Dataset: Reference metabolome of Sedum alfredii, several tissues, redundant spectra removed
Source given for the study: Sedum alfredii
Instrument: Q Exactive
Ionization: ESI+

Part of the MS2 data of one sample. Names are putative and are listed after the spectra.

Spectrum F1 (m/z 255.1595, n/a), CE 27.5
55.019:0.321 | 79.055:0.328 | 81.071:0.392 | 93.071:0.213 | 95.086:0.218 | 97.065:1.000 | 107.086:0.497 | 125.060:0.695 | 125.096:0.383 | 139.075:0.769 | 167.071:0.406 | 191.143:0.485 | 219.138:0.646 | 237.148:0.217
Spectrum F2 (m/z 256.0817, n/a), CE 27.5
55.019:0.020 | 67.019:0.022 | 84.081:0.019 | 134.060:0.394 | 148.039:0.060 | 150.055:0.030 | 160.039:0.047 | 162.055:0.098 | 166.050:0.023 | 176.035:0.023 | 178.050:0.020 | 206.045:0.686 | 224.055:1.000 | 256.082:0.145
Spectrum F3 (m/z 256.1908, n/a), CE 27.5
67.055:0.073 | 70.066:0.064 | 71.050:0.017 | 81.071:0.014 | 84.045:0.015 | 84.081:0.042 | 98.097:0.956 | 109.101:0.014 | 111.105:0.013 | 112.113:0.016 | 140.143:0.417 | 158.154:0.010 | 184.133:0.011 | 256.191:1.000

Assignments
F1 (255.1595): Ion formula C14H23O4+; adduct and structure open. Estimated probability 1.00.
Fragment ions: m/z 55.019 C3H3O+ | m/z 79.055 C6H7+ loss of C8H16O4 | m/z 81.071 C6H9+ loss of C8H14O4 | m/z 93.071 C7H9+ loss of C7H14O4 | m/z 95.086 C7H11+ loss of C7H12O4 | m/z 97.065 C6H9O+ loss of C8H14O3 | m/z 107.086 C8H11+ loss of C6H12O4 | m/z 125.060 C7H9O2+ loss of C7H14O2 | m/z 125.096 C8H13O+ loss of C6H10O3 | m/z 139.075 C8H11O2+ loss of C6H12O2 | m/z 167.071 C9H11O3+ loss of C5H12O | m/z 191.143 C13H19O+ loss of CH2O2 + H2O | m/z 219.138 C14H19O2+ loss of 2 H2O
F2 (256.0817): Likely formula C11H13NO6 ([M+H]+, ion C11H14NO6+).
Fragment ions: m/z 134.060 C8H8NO+ loss of C3H6O5 | m/z 148.039 C8H6NO2+ loss of C3H8O4 | m/z 160.039 C9H6NO2+ loss of C2H8O4 | m/z 162.055 C9H8NO2+ loss of C2H6O4 | m/z 206.045 C10H8NO4+ loss of CH6O2 | m/z 224.055 C10H10NO5+ loss of CH4O | m/z 256.082 precursor
F3 (256.1908): Likely formula C14H25NO3 ([M+H]+, ion C14H26NO3+).
Fragment ions: m/z 67.055 C5H7+ loss of C9H19NO3 | m/z 70.066 C4H8N+ loss of C10H18O3 | m/z 84.081 C5H10N+ loss of C9H16O3 | m/z 98.097 C6H12N+ loss of C8H14O3 | m/z 140.143 C9H18N+ loss of C5H8O3 | m/z 256.191 precursor
